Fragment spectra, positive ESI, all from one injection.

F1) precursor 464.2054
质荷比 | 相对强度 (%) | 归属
179.048 | 100.0 | C5H11N2O3S+
139.111 | 99.6 | C9H15O+
162.022 | 74.4 | C5H8NO3S+
76.022 | 68.0 | C2H6NS+
308.090 | 37.3 | C10H18N3O6S+
233.059 | 20.2 | 
130.050 | 19.1 | C5H8NO3+
177.033 | 18.5 | 
86.097 | 17.4 | C5H12N+
116.017 | 15.2 | C4H6NOS+
70.066 | 14.0 | C4H8N+
144.011 | 11.6 | C5H6NO2S+
84.045 | 11.3 | C4H6NO+
83.050 | 9.1 | C5H7O+
180.052 | 8.4 | 
343.129 | 7.2 | 
72.081 | 7.0 | C4H10N+
195.073 | 6.7 | 
142.032 | 6.6 | C6H8NOS+
91.887 | 6.5 | 
140.115 | 6.4 | 
95.914 | 6.1 | 
Which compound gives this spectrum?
Likely formula C19H33N3O8S ([M+H]+, ion C19H34N3O8S+). Class: Carboxylic acids and derivatives. RT = 2.8 min.
Possible structures for C19H33N3O8S [M+H]+ (probability): GSHNA, CCCCCC1OC(O)CC1SCC(NC(=O)CCC(N)C(=O)O)C(=O)NCC(=O)O, p=43%; 4-hydroxynonenal glutathione, CCCCCC(O)C(CC=O)SCC(NC(=O)CCC(N)C(=O)O)C(=O)NCC(=O)O, p=22%; CCCCCC(O)CC=C(O)NC(CCC(=O)NC(CS)C(=O)NCC(=O)O)C(=O)O, p=3%; none of these, p=32%

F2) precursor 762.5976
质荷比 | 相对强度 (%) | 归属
184.073 | 100.0 | C5H15NO4P+
86.097 | 11.0 | C5H12N+
185.076 | 10.4 | 
125.000 | 5.8 | C2H6O4P+
91.887 | 5.6 | 
95.086 | 4.1 | C7H11+
81.070 | 2.9 | 
60.081 | 2.6 | 
186.077 | 2.3 | 
91.054 | 2.3 | 
67.055 | 2.1 | 
524.034 | 2.0 | 
Best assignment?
Lipid: PC 34:0 (C42H84NO8P, [M+H]+). RT = 7.1 min

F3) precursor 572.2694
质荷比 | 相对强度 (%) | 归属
167.070 | 100.0 | C9H11O3+
86.097 | 26.0 | 
163.075 | 23.2 | C10H11O2+
193.086 | 15.8 | C11H13O3+
70.066 | 15.1 | 
91.887 | 14.5 | 
72.081 | 12.0 | 
355.154 | 11.3 | 
84.045 | 10.4 | 
120.081 | 7.8 | 
129.102 | 7.7 | 
84.081 | 7.4 | 
168.074 | 7.3 | 
151.075 | 6.9 | C9H11O2+
181.086 | 6.8 | C10H13O3+
161.060 | 6.5 | C10H9O2+
185.165 | 6.5 | 
424.234 | 5.9 | C22H34NO7+
232.091 | 5.6 | 
67.968 | 5.3 | 
485.421 | 5.2 | 
163.874 | 4.8 | 
What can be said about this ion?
Ion formula C27H42NO12+; adduct and structure open. Class: Lignan glycosides. RT = 2.9 min

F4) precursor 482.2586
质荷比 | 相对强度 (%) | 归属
153.127 | 100.0 | C10H17O+
115.039 | 20.6 | C5H7O3+
135.117 | 18.1 | C10H15+
97.029 | 15.4 | C5H5O2+
133.049 | 13.9 | C5H9O4+
154.130 | 10.7 | 
93.070 | 10.1 | C7H9+
69.034 | 10.0 | C4H5O+
87.044 | 8.9 | C4H7O2+
85.029 | 7.1 | C4H5O2+
71.050 | 6.8 | C4H7O+
81.070 | 5.4 | C6H9+
145.050 | 3.5 | 
107.086 | 3.5 | 
86.097 | 3.5 | 
221.076 | 3.0 | 
116.042 | 2.9 | 
70.066 | 2.5 | 
136.120 | 2.4 | 
259.081 | 2.4 | 
465.283 | 2.4 | 
436.937 | 2.3 | 
Identity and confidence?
Likely formula C21H36O11 ([M+NH4]+, ion C21H40NO11+). RT = 2.8 min.
Possible structures for C21H36O11 [M+NH4]+ (probability): C=CC1(C)CCC(C(C)(C)OC2OC(COC3OCC(O)(CO)C3O)C(O)C(O)C2O)O1, p=13%; CC1(C)C2CCC(O)(COC3OC(COC4OCC(O)(CO)C4O)C(O)C(O)C3O)C1C2, p=4%; CC1(C)OC2(C)CCC1CC2OC1OC(COC2OCC(O)(CO)C2O)C(O)C(O)C1O, p=4%; Linalool oxide D 3-[apiosyl-(1->6)-glucoside], C=CC1(C)CCC(OC2OC(COC3OCC(O)(CO)C3O)C(O)C(O)C2O)C(C)(C)O1, p=4%; none of these, p=75%

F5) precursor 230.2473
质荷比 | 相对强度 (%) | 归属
230.247 | 100.0 | C14H32NO+ precursor
62.061 | 6.5 | C2H8NO+
57.071 | 4.5 | C4H9+
212.237 | 4.4 | C14H30N+ (H2O lost)
71.086 | 3.6 | C5H11+
208.955 | 2.6 | 
153.947 | 2.1 | 
189.112 | 2.0 | 
90.070 | 1.8 | 
132.868 | 1.8 | 
119.930 | 1.8 | 
58.066 | 1.6 | C3H8N+
103.849 | 1.5 | 
68.074 | 1.4 | 
50.018 | 1.4 | 
What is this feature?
Likely formula C14H31NO ([M+H]+, ion C14H32NO+). RT = 4.3 min

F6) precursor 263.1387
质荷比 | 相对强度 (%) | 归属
70.066 | 100.0 | C4H8N+
164.930 | 18.3 | 
164.920 | 12.6 | 
263.139 | 11.4 | C14H19N2O3+ precursor
71.069 | 7.4 | 
86.015 | 3.3 | 
85.071 | 3.2 | 
142.939 | 3.2 | 
249.240 | 3.2 | 
224.085 | 3.1 | 
87.107 | 3.1 | 
227.957 | 3.1 | 
163.928 | 3.0 | 
76.883 | 3.0 | 
209.117 | 3.0 | 
73.096 | 2.9 | 
74.976 | 2.7 | 
What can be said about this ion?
Likely formula C14H18N2O3 ([M+H]+, ion C14H19N2O3+). RT = 1.4 min.
Possible structures for C14H18N2O3 [M+H]+ (probability): Prolylyphenylalanine, O=C(O)C(Cc1ccccc1)NC(=O)C1CCCN1, p=46%; none of these, p=54%

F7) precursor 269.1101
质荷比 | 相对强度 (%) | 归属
269.110 | 100.0 | C10H18N2NaO5+ precursor
156.026 | 88.2 | C4H7NNaO4+
137.046 | 38.5 | 
87.045 | 20.9 | C4H7O2+
175.096 | 19.4 | C8H15O4+ (C2H3N2NaO lost)
84.081 | 18.9 | C5H10N+
173.128 | 14.2 | C8H17N2O2+ (C2HNaO3 lost)
70.066 | 14.1 | C4H8N+
210.149 | 11.4 | 
87.056 | 8.3 | C3H7N2O+
157.030 | 7.7 | 
123.044 | 7.3 | C7H7O2+
132.081 | 6.7 | C9H10N+
What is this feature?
Likely formula C10H18N2O5 ([M+Na]+, ion C10H18N2NaO5+). Class: Carboxylic acids and derivatives. RT = 0.7 min.
Possible structures for C10H18N2O5 [M+Na]+ (probability): Ile-Asp, CCC(C)C(N)C(=O)NC(CC(=O)O)C(=O)O, p=7%; aspartylleucine, CC(C)CC(NC(=O)C(N)CC(=O)O)C(=O)O, p=6%; Leu-Asp, CC(C)CC(N)C(=O)NC(CC(=O)O)C(=O)O, p=3%; none of these, p=84%

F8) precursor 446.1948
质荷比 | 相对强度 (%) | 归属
86.097 | 100.0 | C5H12N+
233.149 | 46.9 | C10H21N2O4+
162.022 | 37.8 | C5H8NO3S+
74.061 | 34.4 | C3H8NO+
185.165 | 33.6 | C10H21N2O+
139.112 | 32.8 | C9H15O+
76.022 | 30.5 | C2H6NS+
72.081 | 29.2 | C4H10N+
179.048 | 25.7 | C5H11N2O3S+
213.159 | 14.0 | C11H21N2O2+
131.118 | 13.5 | 
234.153 | 11.2 | 
132.102 | 10.6 | C6H14NO2+
187.144 | 9.9 | C9H19N2O2+
242.149 | 9.2 | 
103.039 | 7.9 | 
84.045 | 7.0 | C4H6NO+
127.039 | 7.0 | 
83.050 | 6.5 | C5H7O+
215.139 | 6.1 | C10H19N2O3+
87.100 | 5.8 | 
225.123 | 5.8 | 
Identity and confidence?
[M+H]+ of C19H31N3O7S. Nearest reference: *NC(CCC(=O)NC(CS)C(=O)NCC(=O)O)C(=O)O with * = one 9:1 acyl chain; the fit is partial. Double-bond position and branching are not determined. RT = 2.8 min

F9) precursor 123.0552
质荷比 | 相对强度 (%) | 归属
79.018 | 100.0 | C5H3O+ (CH4N2 lost)
123.055 | 89.2 | C6H7N2O+ precursor
88.024 | 41.5 | 
70.013 | 26.2 | 
56.965 | 14.1 | 
100.025 | 13.4 | 
80.050 | 12.1 | C5H6N+ (HNCO lost)
81.070 | 9.1 | 
67.055 | 9.0 | C5H7+ (CN2O lost)
81.015 | 7.9 | 
95.086 | 6.1 | 
95.049 | 5.9 | 
96.045 | 5.6 | C5H6NO+ (HCN lost)
79.055 | 5.3 | 
55.935 | 4.8 | 
97.029 | 4.0 | 
118.035 | 3.5 | 
82.014 | 3.1 | 
105.070 | 2.9 | 
101.025 | 2.9 | 
114.866 | 2.7 | 
80.035 | 2.7 | 
Annotation?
Likely formula C6H6N2O ([M+H]+, ion C6H7N2O+). Class: Pyridines and derivatives. RT = 1.5 min.
Possible structures for C6H6N2O [M+H]+ (probability): Nicotinamide, NC(=O)c1cccnc1, p=40%; none of these, p=60%

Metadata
Source: Homo sapiens
Instrument: Q Exactive
Study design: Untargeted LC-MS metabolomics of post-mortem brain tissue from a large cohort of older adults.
Sample metadata: material: brain tissue
Dataset: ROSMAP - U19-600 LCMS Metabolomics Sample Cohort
Tags: brain
MassIVE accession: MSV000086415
